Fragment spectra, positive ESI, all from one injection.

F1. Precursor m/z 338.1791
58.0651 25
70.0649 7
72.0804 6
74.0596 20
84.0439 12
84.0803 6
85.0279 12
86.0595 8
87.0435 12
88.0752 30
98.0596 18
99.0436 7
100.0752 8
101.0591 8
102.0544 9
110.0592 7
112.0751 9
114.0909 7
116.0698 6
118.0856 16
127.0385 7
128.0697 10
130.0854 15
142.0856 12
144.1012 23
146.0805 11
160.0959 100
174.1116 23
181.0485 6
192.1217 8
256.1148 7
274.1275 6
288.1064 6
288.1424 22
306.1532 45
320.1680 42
No confident match or formula. RT = 1.2 min

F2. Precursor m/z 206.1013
59.0491 14 C3H7O+
60.0443 9 C2H6NO+
69.0332 7 C4H5O+
70.0649 6 C4H8N+
73.0644 8 C4H9O+
74.0596 15 C3H8NO+
75.0437 21 C3H7O2+
83.0486 5 C5H7O+
84.0439 11 C4H6NO+
84.0803 19 C5H10N+
86.0595 8 C4H8NO+
87.0436 9 C4H7O2+
88.0752 11 C4H10NO+
96.0439 8 C5H6NO+
97.0279 19 C5H5O2+
98.0595 100 C5H8NO+
100.0752 7 C5H10NO+
101.0592 18 C5H9O2+
111.0434 7 C6H7O2+ (C2H9NO3 lost)
112.0468 8
112.0750 6 C6H10NO+ (C2H6O4 lost)
114.0544 71 C5H8NO2+ (C3H8O3 lost)
115.0384 10 C5H7O3+ (C3H9NO2 lost)
116.0418 8
116.0700 41 C5H10NO2+ (C3H6O3 lost)
118.0855 5 C5H12NO2+ (C3H4O3 lost)
126.0543 16 C6H8NO2+ (C2H8O3 lost)
142.0856 63 C7H12NO2+ (CH2O2 + H2O lost)
143.0695 7 C7H11O3+ (CH5NO2 lost)
143.9920 5
144.0732 6
144.9855 10
147.0643 12 C6H11O4+ (C2H5NO lost)
156.0646 98 C7H10NO3+ (CH6O2 lost)
174.0756 11 C7H12NO4+ (CH4O lost)
174.1116 60
The ion is C8H16NO5+. (p = 1.00). RT = 1.2 min

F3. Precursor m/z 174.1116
55.0543 5 C4H7+
60.0443 11 C2H6NO+
68.0493 5 C4H6N+
69.0331 4 C4H5O+
70.0648 9 C4H8N+
71.0488 5 C4H7O+
72.0440 4
73.0644 15 C4H9O+
74.0596 11 C3H8NO+
83.0487 3
84.0439 15 C4H6NO+ (C4H10O2 lost)
84.0803 16 C5H10N+ (C3H6O3 lost)
86.0595 16 C4H8NO+ (C4H8O2 lost)
88.0752 8 C4H10NO+ (C4H6O2 lost)
96.0438 12 C5H6NO+ (C3H10O2 lost)
97.0279 27 C5H5O2+ (C3H11NO lost)
98.0595 47 C5H8NO+ (C3H8O2 lost)
100.0387 10 C4H6NO2+ (C4H10O lost)
100.0751 7 C5H10NO+ (C3H6O2 lost)
101.0592 19 C5H9O2+ (C3H7NO lost)
102.0545 4
111.0434 3
112.0751 5 C6H10NO+ (C2H6O2 lost)
113.0590 5 C6H9O2+ (C2H7NO lost)
114.0543 100 C5H8NO2+ (C3H8O lost)
114.0907 4
115.0747 25 C6H11O2+ (C2H5NO lost)
116.0699 30 C5H10NO2+ (C3H6O lost)
126.0543 11 C6H8NO2+ (C2H8O lost)
132.0648 22 C5H10NO3+ (C3H6 lost)
142.0493 7
142.0856 19 C7H12NO2+ (CH4O lost)
151.9367 3
156.0646 46
156.1004 3
174.1119 17 C8H16NO3+ (precursor)
The ion is C8H16NO3+. (p = 1.00). RT = 1.1 min

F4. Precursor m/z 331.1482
86.0594 1
111.0546 1
168.0642 1
172.0591 1
182.0800 1
196.0590 1
196.0829 1
197.0906 1
209.0910 2 C10H13N2O3+
213.1215 1
221.0910 1
223.1066 1
225.0864 1 C10H13N2O4+
235.1055 1 C12H15N2O3+ (C2H8O4 lost)
238.0933 1
239.1012 1
255.0969 1
256.1039 14 C11H16N2O5+•
257.1118 11 C11H17N2O5+ (C3H6O2 lost)
271.1278 1
272.1356 1
280.1040 1
284.0985 2 C12H16N2O6+•
284.9792 1
285.1064 6 C12H17N2O6+ (C2H6O lost)
286.1133 1
295.1267 2 C14H19N2O5+ (2 H2O lost)
313.1406 1
316.1248 23 C13H20N2O7+•
331.1480 100 C14H23N2O7+ (precursor)
C14H23N2O7+; most likely C14H22N2O7 as [M+H]+. No structure assigned. Likely class: Carboxylic acids and derivatives. (p = 1.00). RT = 1.2 min

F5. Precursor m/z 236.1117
58.0651 8 C3H8N+
60.0443 7 C2H6NO+
84.0441 5 C4H6NO+
85.0281 5 C4H5O2+
88.0388 65 C3H6NO2+
88.0750 7 C4H10NO+
98.0595 75 C5H8NO+
99.0435 5 C5H7O2+
108.0438 12 C6H6NO+
113.0592 5 C6H9O2+
115.0384 5 C5H7O3+
116.0700 100 C5H10NO2+
118.0492 16 C4H8NO3+
120.0801 7 C8H10N+
126.0543 17 C6H8NO2+
132.0648 5 C5H10NO3+
138.0544 11 C7H8NO2+ (C2H10O4 lost)
140.0699 24 C7H10NO2+ (C2H8O4 lost)
141.0539 18 C7H9O3+ (C2H9NO3 lost)
142.0854 5 C7H12NO2+ (C2H6O4 lost)
144.0648 10 C6H10NO3+ (C3H8O3 lost)
145.0488 8 C6H9O4+ (C3H9NO2 lost)
146.0805 6 C6H12NO3+ (C3H6O3 lost)
158.0803 39 C7H12NO3+ (C2H6O3 lost)
159.0647 7 C7H11O4+ (C2H7NO2 lost)
162.0902 9
168.0647 10 C8H10NO3+ (CH8O3 lost)
176.0910 73 C7H14NO4+ (C2H4O2 lost)
178.0847 5
186.0753 8 C8H12NO4+ (CH6O2 lost)
201.0748 8 C9H13O5+ (H2O + NH3 lost)
204.1216 9
218.0800 6
218.1008 67 C9H16NO5+ (H2O lost)
218.1171 9
218.1368 11
C9H18NO6+; most likely C9H17NO6 as [M+H]+. No structure assigned. (p = 0.94). RT = 1.3 min

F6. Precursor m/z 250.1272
60.0442 5 C2H6NO+
72.0441 5 C3H6NO+
75.0436 5 C3H7O2+
81.0330 6 C5H5O+
83.0487 5 C5H7O+
84.0439 36 C4H6NO+
85.0279 12 C4H5O2+
86.0594 5 C4H8NO+
90.0545 12 C3H8NO2+
96.0438 8 C5H6NO+
98.0595 28 C5H8NO+
108.0437 14 C6H6NO+
109.0278 11 C6H5O2+
110.0594 8 C6H8NO+
111.0435 9 C6H7O2+
112.0751 7 C6H10NO+
113.0589 5 C6H9O2+
116.0697 6 C5H10NO2+
124.0751 36 C7H10NO+
126.0543 100 C6H8NO2+
128.0699 16 C6H10NO2+
129.0539 5 C6H9O3+
138.0543 60 C7H8NO2+
140.0698 50 C7H10NO2+
141.0539 30 C7H9O3+
146.0804 7 C6H12NO3+
156.1011 7 C8H14NO2+ (C2H6O4 lost)
158.0803 50 C7H12NO3+ (C3H8O3 lost)
168.0645 26 C8H10NO3+ (C2H10O3 lost)
182.0802 78 C9H12NO3+ (CH8O3 lost)
200.0907 94 C9H14NO4+ (CH6O2 lost)
218.1014 57 C9H16NO5+ (CH4O lost)
218.1362 20
226.9215 12
232.0948 5
232.1157 5
C10H20NO6+; most likely C10H19NO6 as [M+H]+. No structure assigned. Likely class: Organooxygen compounds. (p = 0.97). RT = 1.2 min

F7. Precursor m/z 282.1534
69.0333 12 C4H5O+
70.0647 14 C4H8N+
83.0489 10 C5H7O+
84.0802 23 C5H10N+
84.9595 10
85.0278 31 C4H5O2+
87.0439 10 C4H7O2+
97.0279 35 C5H5O2+
99.0437 23 C5H7O2+
100.0752 28 C5H10NO+
101.0594 11 C5H9O2+
103.0383 32 C4H7O3+
111.0435 100 C6H7O2+
127.0386 51 C6H7O3+
136.0608 10
138.0540 46 C7H8NO2+
139.0383 23 C7H7O3+
140.0696 12 C7H10NO2+
141.0537 13 C7H9O3+
145.0487 14 C6H9O4+
155.0328 14 C7H7O4+
159.0646 22
169.0485 26 C8H9O4+
187.0588 13 C8H11O5+ (C3H13NO2 lost)
195.1117 10
197.0435 25
209.0367 28
211.0583 23
215.0542 11
229.0696 41
236.0893 12
247.0809 10
264.0845 37
264.1257 36
264.1594 45
265.1166 24
The ion is C11H24NO7+. Another ion of the same compound would help confirm this. (p = 0.92). RT = 1.4 min

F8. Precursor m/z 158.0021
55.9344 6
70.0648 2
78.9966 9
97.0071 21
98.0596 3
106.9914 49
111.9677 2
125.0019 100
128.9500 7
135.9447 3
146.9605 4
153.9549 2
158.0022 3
No annotation. RT = 1.3 min

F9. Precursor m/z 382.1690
60.0444 20 C2H6NO+
72.9696 6
83.0487 4 C5H7O+
84.0439 18 C4H6NO+
85.0281 4 C4H5O2+
86.0595 3
88.0752 5
96.0438 11 C5H6NO+
97.0281 8 C5H5O2+
98.0595 19 C5H8NO+
99.0436 4 C5H7O2+
100.0753 5
108.0438 5
109.0280 4 C6H5O2+
110.0594 8
111.0435 8
116.0701 5
126.0543 91 C6H8NO2+
127.0386 9 C6H7O3+
129.0539 5
138.0543 70 C7H8NO2+
140.0702 7
144.0648 72 C6H10NO3+
168.0645 29 C8H10NO3+
172.0961 5
174.1113 5
186.0751 86 C8H12NO4+
188.0908 4
190.1063 37
192.0647 3
204.0856 100 C8H14NO5+
270.0958 4
290.1235 6
332.1319 8
350.1430 6
364.1045 4
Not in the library, but it fragments like Glycan Lacto-N-biose (CC(=O)NC1C(O)OC(CO)C(O)C1OC1OC(CO)C(O)C(O)C1O) offset by -1.9793 = +CH2 -O. (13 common, 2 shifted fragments) Likely C15H27NO10, observed as [M+H]+. Treat the relationship as a lead only. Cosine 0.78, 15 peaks. RT = 1.4 min

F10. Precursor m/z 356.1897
69.0334 12 C4H5O+
70.0648 32
71.0123 12 C3H3O2+
71.0488 14 C4H7O+
81.0330 15 C5H5O+
83.0489 35 C5H7O+
85.0279 100 C4H5O2+
87.0436 49 C4H7O2+
95.0487 14 C6H7O+
97.0279 41 C5H5O2+
99.0436 54 C5H7O2+
101.0591 24 C5H9O2+
102.0544 68
110.0593 12
111.0433 50 C6H7O2+
113.0591 30 C6H9O2+
115.0384 27 C5H7O3+
127.0385 42 C6H7O3+
128.0699 24
129.0543 54 C6H9O3+
133.0488 25 C5H9O4+
139.0385 35 C7H7O3+
145.0489 12 C6H9O4+
157.0486 13 C7H9O4+
159.0645 12 C7H11O4+
161.0801 43 C7H13O4+
165.0536 12 C9H9O3+
169.0485 25 C8H9O4+
180.1015 26 C10H14NO2+
311.1238 12
312.1723 12
324.1036 14
338.0834 49
338.1233 43
338.1616 29
339.1154 49
The ion is C14H30NO9+. (p = 0.91). RT = 1.3 min

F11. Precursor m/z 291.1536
84.0804 2
86.0596 4 C4H8NO+
88.0751 14 C4H10NO+
110.0594 4
111.0435 3
114.0543 4 C5H8NO2+
128.0704 2
137.0702 27 C7H9N2O+
140.0697 4
142.0858 2
146.0808 4
151.0856 8 C8H11N2O+
169.0962 70 C8H13N2O2+
170.0800 5 C8H12NO3+
179.0805 70 C9H11N2O2+
181.0961 21 C9H13N2O2+
182.0806 3
193.0962 100 C10H13N2O2+ (C2H10O4 lost)
200.0910 2
204.1219 2
211.1066 40 C10H15N2O3+ (C2H8O3 lost)
213.1224 4
231.1323 7 C10H19N2O4+ (C2H4O2 lost)
241.1174 4
249.1431 46 C10H21N2O5+ (C2H2O lost)
255.1327 3
259.1275 8 C11H19N2O5+ (CH4O lost)
273.1199 5
273.1444 4
274.1069 2
C12H23N2O6+; most likely C12H22N2O6 as [M+H]+. No structure assigned. (p = 0.95). RT = 1.3 min

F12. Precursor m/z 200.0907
56.0495 8 C3H6N+
70.0648 25 C4H8N+
80.0490 11 C5H6N+
81.0331 11 C5H5O+
84.0439 24 C4H6NO+
96.0438 10 C5H6NO+
98.0595 60 C5H8NO+
100.0387 8 C4H6NO2+
108.0438 38 C6H6NO+ (C3H8O3 lost)
109.0279 29 C6H5O2+ (C3H9NO2 lost)
110.0595 7 C6H8NO+ (C3H6O3 lost)
111.0435 10 C6H7O2+ (C3H7NO2 lost)
112.0750 20 C6H10NO+ (C3H4O3 lost)
122.0959 8 C8H12N+ (CH2O4 lost)
124.0387 9 C6H6NO2+ (C3H8O2 lost)
126.0543 61 C6H8NO2+ (C3H6O2 lost)
127.0147 13
128.9500 25
130.0857 8 C6H12NO2+ (C3H2O2 lost)
135.9446 7
138.0542 15 C7H8NO2+ (C2H6O2 lost)
140.0699 77 C7H10NO2+ (C2H4O2 lost)
140.1063 8
141.0544 27 C7H9O3+ (C2H5NO lost)
146.9606 16
148.9761 8
150.0540 10 C8H8NO2+ (CH6O2 lost)
150.0906 20
158.0804 100 C7H12NO3+ (C2H2O lost)
158.9599 7
168.0644 8 C8H10NO3+ (CH4O lost)
168.1009 22
176.9824 8
182.0803 71 C9H12NO3+ (H2O lost)
182.1156 15
200.0906 38 C9H14NO4+ (precursor)
The ion is C9H14NO4+. May be an in-source fragment. (p = 1.00). RT = 1.2 min

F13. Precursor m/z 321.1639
60.0443 5 C2H6NO+
82.0647 4 C5H8N+
98.0597 3 C5H8NO+
110.0593 6 C6H8NO+
124.0751 5 C7H10NO+
126.0543 4 C6H8NO2+
128.0702 5 C6H10NO2+
134.0594 17 C8H8NO+
135.0437 5 C8H7O2+
138.0542 4 C7H8NO2+
139.0856 5 C7H11N2O+
140.0698 4 C7H10NO2+
149.0588 4 C9H9O2+
152.0697 9 C8H10NO2+
166.0852 6 C9H12NO2+
167.0694 4 C9H11O3+
168.0644 6 C8H10NO3+
176.0696 5 C10H10NO2+
180.0650 3
181.0959 3
193.0965 7 C10H13N2O2+
194.0801 18 C10H12NO3+
208.0954 4 C11H14NO3+
212.0908 8 C10H14NO4+
221.0907 3 C11H13N2O3+
226.1064 4 C11H16NO4+ (C2H9NO3 lost)
235.1068 10 C12H15N2O3+ (CH10O4 lost)
244.1167 6 C11H18NO5+ (C2H7NO2 lost)
253.1165 9 C12H17N2O4+ (CH8O3 lost)
261.1440 4 C11H21N2O5+ (C2H4O2 lost)
267.1318 4 C13H19N2O4+ (3 H2O lost)
271.1268 9 C12H19N2O5+ (CH6O2 lost)
285.1428 18 C13H21N2O5+ (2 H2O lost)
289.1387 12 C12H21N2O6+ (CH4O lost)
303.1543 30 C13H23N2O6+ (H2O lost)
321.1640 100 C13H25N2O7+ (precursor)
C13H25N2O7+; most likely C13H24N2O7 as [M+H]+. No structure assigned. (p = 0.96). RT = 1.2 min

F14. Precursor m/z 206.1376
58.0651 9 C3H8N+
74.0596 22 C3H8NO+
75.0437 7 C3H7O2+
83.0487 5 C5H7O+
84.0803 13 C5H10N+
86.0596 10 C4H8NO+
87.0437 5 C4H7O2+
88.0752 12 C4H10NO+
96.0439 6 C5H6NO+
97.0280 10 C5H5O2+
98.0595 17 C5H8NO+
100.0751 16 C5H10NO+
101.0593 5 C5H9O2+
107.0122 6
111.0434 6 C6H7O2+ (C3H13NO2 lost)
112.0751 47 C6H10NO+ (C3H10O3 lost)
114.0544 21
116.0700 10 C5H10NO2+ (C4H10O2 lost)
118.0856 25 C5H12NO2+ (C4H8O2 lost)
124.0750 5 C7H10NO+ (C2H10O3 lost)
126.0542 5 C6H8NO2+ (C3H12O2 lost)
128.0699 12 C6H10NO2+ (C3H10O2 lost)
130.0854 7 C6H12NO2+ (C3H8O2 lost)
132.0649 6 C5H10NO3+ (C4H10O lost)
132.1012 5 C6H14NO2+ (C3H6O2 lost)
136.0612 9
142.0856 8 C7H12NO2+ (C2H8O2 lost)
143.9921 5
144.9855 11
146.0804 8 C6H12NO3+ (C3H8O lost)
147.0646 6 C6H11O4+ (C3H9N lost)
156.0647 27
156.1010 13 C8H14NO2+ (CH6O2 lost)
174.0764 13
174.1116 100 C8H16NO3+ (CH4O lost)
206.1370 54 C9H20NO4+ (precursor)
The ion is C9H20NO4+. (p = 0.94). RT = 1.2 min

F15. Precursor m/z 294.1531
74.0595 7 C3H8NO+
82.0646 5 C5H8N+
83.0486 8 C5H7O+
84.0439 7 C4H6NO+
88.0752 5 C4H10NO+
99.0436 6 C5H7O2+
101.0591 6 C5H9O2+
110.0592 7 C6H8NO+
111.0432 7 C6H7O2+
116.0703 8 C5H10NO2+
120.0803 21 C8H10N+
124.0752 9 C7H10NO+
126.0544 12 C6H8NO2+
128.0699 6 C6H10NO2+
130.0492 8 C5H8NO3+
134.0594 21 C8H8NO+
139.0383 13 C7H7O3+
140.0703 8 C7H10NO2+
142.0854 6 C7H12NO2+
144.0649 30 C6H10NO3+
147.0756 15
152.0696 7 C8H10NO2+
166.0855 8 C9H12NO2+
169.0484 7
170.0802 6
182.0804 5 C9H12NO3+
184.0957 8 C9H14NO3+
194.0801 8 C10H12NO3+
196.0592 15 C9H10NO4+ (C3H14O3 lost)
196.0953 9 C10H14NO3+ (C2H10O4 lost)
212.0907 14 C10H14NO4+ (C2H10O3 lost)
226.1060 12 C11H16NO4+ (CH8O3 lost)
244.1168 43 C11H18NO5+ (CH6O2 lost)
262.1271 100 C11H20NO6+ (CH4O lost)
276.1431 12 C12H22NO6+ (H2O lost)
277.1172 5
C12H24NO7+; most likely C12H23NO7 as [M+H]+. No structure assigned. Likely class: Organooxygen compounds. (p = 0.94). RT = 1.4 min

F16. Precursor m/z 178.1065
55.0543 2
57.0335 6 C3H5O+
58.0651 14 C3H8N+
59.0491 20 C3H7O+
60.0443 3
69.0332 3
71.0123 3
71.0488 14 C4H7O+
75.0437 6 C3H7O2+
77.0592 3
83.0487 12 C5H7O+ (C2H9NO3 lost)
84.0440 3
85.0279 100 C4H5O2+ (C3H11NO2 lost)
85.0643 17 C5H9O+ (C2H7NO3 lost)
86.0595 14 C4H8NO+ (C3H8O3 lost)
87.0436 21 C4H7O2+ (C3H9NO2 lost)
88.0210 3
91.0537 6
97.0643 3
99.0435 28 C5H7O2+ (C2H9NO2 lost)
101.0592 12 C5H9O2+ (C2H7NO2 lost)
111.0434 9 C6H7O2+ (CH9NO2 lost)
113.0590 8 C6H9O2+ (CH7NO2 lost)
114.0544 12 C5H8NO2+ (C2H8O2 lost)
115.0749 2
117.0537 3
119.0485 35
121.0880 3
128.0704 2
129.0538 7 C6H9O3+ (CH7NO lost)
136.0753 3
143.0695 12 C7H11O3+ (H2O + NH3 lost)
146.0803 11 C6H12NO3+ (CH4O lost)
160.0959 6 C7H14NO3+ (H2O lost)
160.1111 5
161.0800 23 C7H13O4+ (NH3 lost)
The ion is C7H16NO4+. (p = 1.00). RT = 1.3 min

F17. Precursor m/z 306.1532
58.0651 39 C3H8N+
60.0442 1
70.0647 4 C4H8N+
74.0595 2 C3H8NO+
81.0327 2 C5H5O+
82.0646 2 C5H8N+
84.0805 2
87.0436 11 C4H7O2+
88.0750 7 C4H10NO+
94.0642 4 C6H8N+
98.0595 6 C5H8NO+
99.0437 7 C5H7O2+
108.0797 2 C7H10N+
109.0272 2 C6H5O2+
111.0427 4 C6H7O2+
112.0747 3 C6H10NO+
113.0587 2 C6H9O2+
121.0270 3 C7H5O2+
124.0746 3 C7H10NO+
126.0536 3 C6H8NO2+
126.0901 4 C7H12NO+
127.0377 3 C6H7O3+
130.0857 48 C6H12NO2+
136.0744 2 C8H10NO+
138.0540 1
139.0384 4 C7H7O3+
144.1005 3 C7H14NO2+
154.0851 2 C8H12NO2+
169.0480 1
178.0845 2 C10H12NO2+
204.1221 8 C9H18NO4+
238.1041 2
256.1167 5 C12H18NO5+ (CH6O2 lost)
274.1282 5
288.1425 19 C13H22NO6+ (H2O lost)
306.1534 100 C13H24NO7+ (precursor)
The ion is C13H24NO7+. (p = 0.99). RT = 1.2 min

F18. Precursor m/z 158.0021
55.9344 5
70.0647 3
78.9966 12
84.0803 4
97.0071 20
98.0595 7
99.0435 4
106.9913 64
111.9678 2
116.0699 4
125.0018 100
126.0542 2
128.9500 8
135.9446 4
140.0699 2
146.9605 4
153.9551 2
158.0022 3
No annotation. RT = 1.2 min

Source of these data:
Listed for the study as a whole: environmental samples, Synechococcus
Mass spectrometer: Q Exactive Plus
Preparation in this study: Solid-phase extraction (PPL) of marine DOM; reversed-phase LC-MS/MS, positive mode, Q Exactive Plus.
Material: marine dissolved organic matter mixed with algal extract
Method: positive mode MS2, Q Exactive Plus
Data set: DOM Inter-Laboratory-LCMS-2021-Lab030
Keywords: DOM, Interlab study
MassIVE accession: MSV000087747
